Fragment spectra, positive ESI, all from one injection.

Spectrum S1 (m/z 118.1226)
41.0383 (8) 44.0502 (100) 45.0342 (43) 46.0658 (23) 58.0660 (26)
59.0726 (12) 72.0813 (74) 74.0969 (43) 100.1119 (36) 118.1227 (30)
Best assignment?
Putatively N,N-Diethylethanolamine (C6H15NO, [M+H]+): CCN(CC)CCO. (Organonitrogen compounds). Elutes at 52.7 min.
Assigned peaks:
  118.1227 C6H16NO+ precursor
  100.1119 C6H14N+ (H2O lost)
  74.0969 C4H12N+ (C2H4O lost)
  72.0813 C4H10N+ (C2H6O lost)
  58.0660 C3H8N+ (C3H8O lost)
  46.0658 C2H8N+ (C4H8O lost)
  45.0342 C2H5O+ (C4H11N lost)
  44.0502 C2H6N+ (C4H10O lost)

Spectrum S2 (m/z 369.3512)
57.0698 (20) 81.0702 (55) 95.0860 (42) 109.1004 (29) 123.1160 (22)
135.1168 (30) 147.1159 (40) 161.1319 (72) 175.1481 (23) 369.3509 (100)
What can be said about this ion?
The ion is C27H45+. Class: Steroids and steroid derivatives. Elutes at 52.7 min.
Assigned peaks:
  369.3509 C27H45+ precursor
  175.1481 C13H19+ (C14H26 lost)
  161.1319 C12H17+
  147.1159 C11H15+
  135.1168 C10H15+
  123.1160 C9H15+
  109.1004 C8H13+
  95.0860 C7H11+
  81.0702 C6H9+
  57.0698 C4H9+

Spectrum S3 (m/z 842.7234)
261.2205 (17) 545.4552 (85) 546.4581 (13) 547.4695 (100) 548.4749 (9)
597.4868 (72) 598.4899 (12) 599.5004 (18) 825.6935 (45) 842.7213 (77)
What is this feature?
Level 3: TG 50:5 | C53H92O6 | [M+NH4]+. Elutes at 52.7 min.
Assigned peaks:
  842.7213 C53H96NO6+ precursor
  825.6935 C53H93O6+ (NH3 lost)
  599.5004 C39H67O4+
  597.4868 C39H65O4+
  547.4695 C35H63O4+
  545.4552 C35H61O4+
  261.2205 C18H29O+

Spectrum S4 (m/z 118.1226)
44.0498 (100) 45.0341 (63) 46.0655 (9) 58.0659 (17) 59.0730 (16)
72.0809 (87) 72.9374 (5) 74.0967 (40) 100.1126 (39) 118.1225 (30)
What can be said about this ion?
N,N-Diethylethanolamine, C6H15NO, [M+H]+, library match (level 2). SMILES CCN(CC)CCO. Compound class: Organic nitrogen compounds > Organonitrogen compounds. Elutes at 52.7 min.
Assigned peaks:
  118.1225 C6H16NO+ precursor
  100.1126 C6H14N+ (H2O lost)
  74.0967 C4H12N+ (C2H4O lost)
  72.0809 C4H10N+ (C2H6O lost)
  58.0659 C3H8N+ (C3H8O lost)
  46.0655 C2H8N+ (C4H8O lost)
  45.0341 C2H5O+ (C4H11N lost)
  44.0498 C2H6N+ (C4H10O lost)

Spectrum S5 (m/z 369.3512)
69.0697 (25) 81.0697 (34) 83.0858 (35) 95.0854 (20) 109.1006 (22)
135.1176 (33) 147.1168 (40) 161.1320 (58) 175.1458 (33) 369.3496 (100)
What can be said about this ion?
The ion is C27H45+. Class: Steroids and steroid derivatives. Elutes at 52.7 min.
Assigned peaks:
  369.3496 C27H45+ precursor
  161.1320 C12H17+
  147.1168 C11H15+
  135.1176 C10H15+
  109.1006 C8H13+
  95.0854 C7H11+
  83.0858 C6H11+
  81.0697 C6H9+
  69.0697 C5H9+

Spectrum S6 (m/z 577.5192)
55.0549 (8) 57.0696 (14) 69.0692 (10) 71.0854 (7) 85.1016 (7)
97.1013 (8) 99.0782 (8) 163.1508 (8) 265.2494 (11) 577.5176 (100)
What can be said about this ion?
The ion is C37H69O4+. Class: Glycerolipids. Elutes at 52.8 min.
Assigned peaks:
  577.5176 C37H69O4+ precursor
  97.1013 C7H13+
  85.1016 C6H13+
  71.0854 C5H11+
  69.0692 C5H9+
  57.0696 C4H9+
  55.0549 C4H7+

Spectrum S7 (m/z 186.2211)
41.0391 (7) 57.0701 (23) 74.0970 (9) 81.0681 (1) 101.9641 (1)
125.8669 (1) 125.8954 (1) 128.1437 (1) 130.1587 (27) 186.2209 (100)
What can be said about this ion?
The ion is C12H28N+. Class: Organonitrogen compounds. Elutes at 52.8 min.
Assigned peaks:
  186.2209 C12H28N+ precursor
  130.1587 C8H20N+ (C4H8 lost)
  74.0970 C4H12N+ (C8H16 lost)
  57.0701 C4H9+ (C8H19N lost)
  41.0391 C3H5+ (C9H23N lost)

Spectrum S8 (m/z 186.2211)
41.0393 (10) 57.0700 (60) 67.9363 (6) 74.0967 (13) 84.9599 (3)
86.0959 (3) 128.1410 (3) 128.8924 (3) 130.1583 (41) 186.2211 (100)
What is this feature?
The ion is C12H28N+. Class: Organonitrogen compounds. Elutes at 52.9 min.
Assigned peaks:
  186.2211 C12H28N+ precursor
  130.1583 C8H20N+ (C4H8 lost)
  86.0959 C5H12N+ (C7H16 lost)
  74.0967 C4H12N+ (C8H16 lost)
  57.0700 C4H9+ (C8H19N lost)
  41.0393 C3H5+ (C9H23N lost)

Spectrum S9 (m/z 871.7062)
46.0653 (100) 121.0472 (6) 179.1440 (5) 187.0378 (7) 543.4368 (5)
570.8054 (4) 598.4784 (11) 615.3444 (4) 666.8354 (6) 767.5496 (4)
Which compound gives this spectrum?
Unknown. Elutes at 52.9 min.

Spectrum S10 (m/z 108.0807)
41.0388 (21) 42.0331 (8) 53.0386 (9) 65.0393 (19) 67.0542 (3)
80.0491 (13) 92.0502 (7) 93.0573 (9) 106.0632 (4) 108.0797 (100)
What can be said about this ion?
[M+H]+ of C7H9N. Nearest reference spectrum 2,6-Dimethylpyridine, Cc1cccc(C)n1; the fit is partial, so an isomer is as likely. Compound class: Organoheterocyclic compounds > Pyridines and derivatives. Elutes at 52.9 min.
Assigned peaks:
  108.0797 C7H10N+ precursor
  93.0573 C6H7N+•
  92.0502 C6H6N+ (CH4 lost)
  80.0491 C5H6N+ (C2H4 lost)
  67.0542 C5H7+ (C2H3N lost)
  65.0393 C5H5+ (C2H5N lost)
  53.0386 C4H5+ (C3H5N lost)
  42.0331 C2H4N+ (C5H6 lost)
  41.0388 C3H5+ (C4H5N lost)

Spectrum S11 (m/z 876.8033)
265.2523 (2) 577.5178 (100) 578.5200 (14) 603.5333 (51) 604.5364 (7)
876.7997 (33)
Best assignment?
[M+NH4]+ of TG 52:2, C55H102O6 (rule-based lipid annotation). Only the total of carbons and double bonds is known. Elutes at 53.1 min.
Assigned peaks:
  876.7997 C55H106NO6+ precursor
  603.5333 C39H71O4+
  577.5178 C37H69O4+

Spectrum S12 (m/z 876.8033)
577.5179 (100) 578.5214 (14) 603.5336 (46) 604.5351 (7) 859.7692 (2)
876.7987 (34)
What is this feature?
triacylglycerol; TG 52:2; C55H102O6; [M+NH4]+. Elutes at 53.1 min.
Assigned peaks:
  876.7987 C55H106NO6+ precursor
  603.5336 C39H71O4+
  577.5179 C37H69O4+

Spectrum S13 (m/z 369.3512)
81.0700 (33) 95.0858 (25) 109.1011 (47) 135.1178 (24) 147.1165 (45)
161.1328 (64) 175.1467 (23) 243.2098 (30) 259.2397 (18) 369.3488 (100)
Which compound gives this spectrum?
The ion is C27H45+. Class: Steroids and steroid derivatives. Elutes at 53.4 min.
Assigned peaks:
  369.3488 C27H45+ precursor
  243.2098 C18H27+ (C9H18 lost)
  175.1467 C13H19+ (C14H26 lost)
  161.1328 C12H17+
  147.1165 C11H15+
  109.1011 C8H13+
  95.0858 C7H11+
  81.0700 C6H9+

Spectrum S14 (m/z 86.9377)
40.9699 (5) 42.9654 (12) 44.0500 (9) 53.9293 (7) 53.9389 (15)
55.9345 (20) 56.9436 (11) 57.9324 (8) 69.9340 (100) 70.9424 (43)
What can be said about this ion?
No annotation. Elutes at 53.6 min.

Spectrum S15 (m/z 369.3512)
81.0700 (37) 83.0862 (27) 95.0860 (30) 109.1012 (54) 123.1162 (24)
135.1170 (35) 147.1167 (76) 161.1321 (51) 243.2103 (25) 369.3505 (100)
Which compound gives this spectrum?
The ion is C27H45+. Class: Steroids and steroid derivatives. Elutes at 54.0 min.
Assigned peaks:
  369.3505 C27H45+ precursor
  243.2103 C18H27+ (C9H18 lost)
  161.1321 C12H17+
  147.1167 C11H15+
  135.1170 C10H15+
  123.1162 C9H15+
  109.1012 C8H13+
  95.0860 C7H11+
  83.0862 C6H11+
  81.0700 C6H9+

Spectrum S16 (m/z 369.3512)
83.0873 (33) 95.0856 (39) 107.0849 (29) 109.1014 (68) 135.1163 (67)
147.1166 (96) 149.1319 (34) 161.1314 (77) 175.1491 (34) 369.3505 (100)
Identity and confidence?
The ion is C27H45+. Class: Steroids and steroid derivatives. Elutes at 54.1 min.
Assigned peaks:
  369.3505 C27H45+ precursor
  161.1314 C12H17+
  149.1319 C11H17+
  147.1166 C11H15+
  135.1163 C10H15+
  109.1014 C8H13+
  107.0849 C8H11+
  95.0856 C7H11+

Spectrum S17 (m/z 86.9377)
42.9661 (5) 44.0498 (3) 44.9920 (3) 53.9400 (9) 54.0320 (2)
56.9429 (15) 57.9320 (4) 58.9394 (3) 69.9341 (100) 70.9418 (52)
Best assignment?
No annotation. Elutes at 54.3 min.

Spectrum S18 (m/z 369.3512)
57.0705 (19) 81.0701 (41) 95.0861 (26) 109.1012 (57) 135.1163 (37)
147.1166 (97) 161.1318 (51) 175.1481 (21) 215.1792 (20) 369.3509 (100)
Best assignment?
The ion is C27H45+. Class: Steroids and steroid derivatives. Elutes at 54.6 min.
Assigned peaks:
  369.3509 C27H45+ precursor
  215.1792 C16H23+ (C11H22 lost)
  175.1481 C13H19+ (C14H26 lost)
  161.1318 C12H17+
  147.1166 C11H15+
  135.1163 C10H15+
  109.1012 C8H13+
  95.0861 C7H11+
  81.0701 C6H9+
  57.0705 C4H9+

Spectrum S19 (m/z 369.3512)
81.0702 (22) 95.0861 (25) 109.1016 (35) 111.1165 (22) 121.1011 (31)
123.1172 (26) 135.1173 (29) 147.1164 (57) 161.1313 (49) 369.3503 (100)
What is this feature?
The ion is C27H45+. Class: Steroids and steroid derivatives. Elutes at 54.7 min.
Assigned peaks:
  369.3503 C27H45+ precursor
  161.1313 C12H17+
  147.1164 C11H15+
  135.1173 C10H15+
  123.1172 C9H15+
  121.1011 C9H13+
  111.1165 C8H15+
  109.1016 C8H13+
  95.0861 C7H11+
  81.0702 C6H9+

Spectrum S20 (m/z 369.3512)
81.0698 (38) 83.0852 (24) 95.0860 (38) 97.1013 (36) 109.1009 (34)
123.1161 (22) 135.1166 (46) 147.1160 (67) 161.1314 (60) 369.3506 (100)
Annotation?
The ion is C27H45+. Class: Steroids and steroid derivatives. Elutes at 55.2 min.
Assigned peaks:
  369.3506 C27H45+ precursor
  161.1314 C12H17+
  147.1160 C11H15+
  135.1166 C10H15+
  123.1161 C9H15+
  109.1009 C8H13+
  97.1013 C7H13+
  95.0860 C7H11+
  83.0852 C6H11+
  81.0698 C6H9+

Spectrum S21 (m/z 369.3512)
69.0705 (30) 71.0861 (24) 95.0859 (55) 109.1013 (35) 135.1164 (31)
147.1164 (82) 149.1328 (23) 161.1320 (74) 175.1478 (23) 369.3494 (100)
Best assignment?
The ion is C27H45+. Class: Steroids and steroid derivatives. Elutes at 55.2 min.
Assigned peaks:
  369.3494 C27H45+ precursor
  175.1478 C13H19+ (C14H26 lost)
  161.1320 C12H17+
  149.1328 C11H17+
  147.1164 C11H15+
  135.1164 C10H15+
  109.1013 C8H13+
  95.0859 C7H11+
  71.0861 C5H11+
  69.0705 C5H9+

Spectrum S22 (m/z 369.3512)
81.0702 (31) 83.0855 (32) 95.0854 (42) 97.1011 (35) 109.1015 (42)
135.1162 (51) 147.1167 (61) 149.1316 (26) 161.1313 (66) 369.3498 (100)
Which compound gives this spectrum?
The ion is C27H45+. Class: Steroids and steroid derivatives. Elutes at 55.8 min.
Assigned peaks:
  369.3498 C27H45+ precursor
  161.1313 C12H17+
  149.1316 C11H17+
  147.1167 C11H15+
  135.1162 C10H15+
  109.1015 C8H13+
  97.1011 C7H13+
  95.0854 C7H11+
  83.0855 C6H11+
  81.0702 C6H9+

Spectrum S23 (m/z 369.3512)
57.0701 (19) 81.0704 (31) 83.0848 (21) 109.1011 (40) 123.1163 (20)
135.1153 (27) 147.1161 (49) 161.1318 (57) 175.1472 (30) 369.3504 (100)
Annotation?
The ion is C27H45+. Class: Steroids and steroid derivatives. Elutes at 55.8 min.
Assigned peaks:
  369.3504 C27H45+ precursor
  175.1472 C13H19+ (C14H26 lost)
  161.1318 C12H17+
  147.1161 C11H15+
  123.1163 C9H15+
  109.1011 C8H13+
  83.0848 C6H11+
  81.0704 C6H9+
  57.0701 C4H9+

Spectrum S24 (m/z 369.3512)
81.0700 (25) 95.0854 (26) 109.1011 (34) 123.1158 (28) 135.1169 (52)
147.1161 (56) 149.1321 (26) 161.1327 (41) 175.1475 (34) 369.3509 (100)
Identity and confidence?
The ion is C27H45+. Class: Steroids and steroid derivatives. Elutes at 56.3 min.
Assigned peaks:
  369.3509 C27H45+ precursor
  175.1475 C13H19+ (C14H26 lost)
  161.1327 C12H17+
  149.1321 C11H17+
  147.1161 C11H15+
  135.1169 C10H15+
  123.1158 C9H15+
  109.1011 C8H13+
  95.0854 C7H11+
  81.0700 C6H9+

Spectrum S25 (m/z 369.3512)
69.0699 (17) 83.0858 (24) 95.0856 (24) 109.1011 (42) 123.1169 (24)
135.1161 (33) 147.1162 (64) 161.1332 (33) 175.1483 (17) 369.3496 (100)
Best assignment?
The ion is C27H45+. Class: Steroids and steroid derivatives. Elutes at 56.4 min.
Assigned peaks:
  369.3496 C27H45+ precursor
  175.1483 C13H19+ (C14H26 lost)
  161.1332 C12H17+
  147.1162 C11H15+
  135.1161 C10H15+
  123.1169 C9H15+
  109.1011 C8H13+
  95.0856 C7H11+
  83.0858 C6H11+
  69.0699 C5H9+

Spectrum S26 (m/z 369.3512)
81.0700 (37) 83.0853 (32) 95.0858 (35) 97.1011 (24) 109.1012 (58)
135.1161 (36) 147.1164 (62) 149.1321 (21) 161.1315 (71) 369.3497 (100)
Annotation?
The ion is C27H45+. Class: Steroids and steroid derivatives. Elutes at 56.9 min.
Assigned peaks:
  369.3497 C27H45+ precursor
  161.1315 C12H17+
  149.1321 C11H17+
  147.1164 C11H15+
  135.1161 C10H15+
  109.1012 C8H13+
  97.1011 C7H13+
  95.0858 C7H11+
  83.0853 C6H11+
  81.0700 C6H9+

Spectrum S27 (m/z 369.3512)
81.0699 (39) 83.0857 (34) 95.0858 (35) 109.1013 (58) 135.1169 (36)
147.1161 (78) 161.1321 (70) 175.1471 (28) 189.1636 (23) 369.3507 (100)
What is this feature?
The ion is C27H45+. Class: Steroids and steroid derivatives. Elutes at 56.9 min.
Assigned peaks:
  369.3507 C27H45+ precursor
  189.1636 C14H21+ (C13H24 lost)
  175.1471 C13H19+ (C14H26 lost)
  161.1321 C12H17+
  147.1161 C11H15+
  135.1169 C10H15+
  109.1013 C8H13+
  95.0858 C7H11+
  83.0857 C6H11+
  81.0699 C6H9+

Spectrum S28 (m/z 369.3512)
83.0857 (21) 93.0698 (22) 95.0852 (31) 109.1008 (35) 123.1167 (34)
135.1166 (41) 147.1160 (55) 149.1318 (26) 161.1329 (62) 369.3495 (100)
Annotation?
The ion is C27H45+. Class: Steroids and steroid derivatives. Elutes at 57.4 min.
Assigned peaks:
  369.3495 C27H45+ precursor
  161.1329 C12H17+
  149.1318 C11H17+
  147.1160 C11H15+
  135.1166 C10H15+
  123.1167 C9H15+
  109.1008 C8H13+
  95.0852 C7H11+
  93.0698 C7H9+
  83.0857 C6H11+

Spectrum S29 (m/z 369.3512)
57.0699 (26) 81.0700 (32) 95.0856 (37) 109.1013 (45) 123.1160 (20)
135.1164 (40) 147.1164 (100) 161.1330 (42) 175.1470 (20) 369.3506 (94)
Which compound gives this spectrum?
The ion is C27H45+. Class: Steroids and steroid derivatives. Elutes at 57.5 min.
Assigned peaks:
  369.3506 C27H45+ precursor
  175.1470 C13H19+ (C14H26 lost)
  161.1330 C12H17+
  147.1164 C11H15+
  135.1164 C10H15+
  123.1160 C9H15+
  109.1013 C8H13+
  95.0856 C7H11+
  81.0700 C6H9+
  57.0699 C4H9+

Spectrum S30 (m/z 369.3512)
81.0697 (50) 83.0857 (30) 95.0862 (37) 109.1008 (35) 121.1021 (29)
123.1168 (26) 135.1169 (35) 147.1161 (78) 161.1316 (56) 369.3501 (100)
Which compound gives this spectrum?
The ion is C27H45+. Class: Steroids and steroid derivatives. Elutes at 58.0 min.
Assigned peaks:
  369.3501 C27H45+ precursor
  161.1316 C12H17+
  147.1161 C11H15+
  135.1169 C10H15+
  123.1168 C9H15+
  109.1008 C8H13+
  95.0862 C7H11+
  83.0857 C6H11+
  81.0697 C6H9+

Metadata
Species: Homo sapiens
Acquired on: 6545 Q-TOF LC/MS
Data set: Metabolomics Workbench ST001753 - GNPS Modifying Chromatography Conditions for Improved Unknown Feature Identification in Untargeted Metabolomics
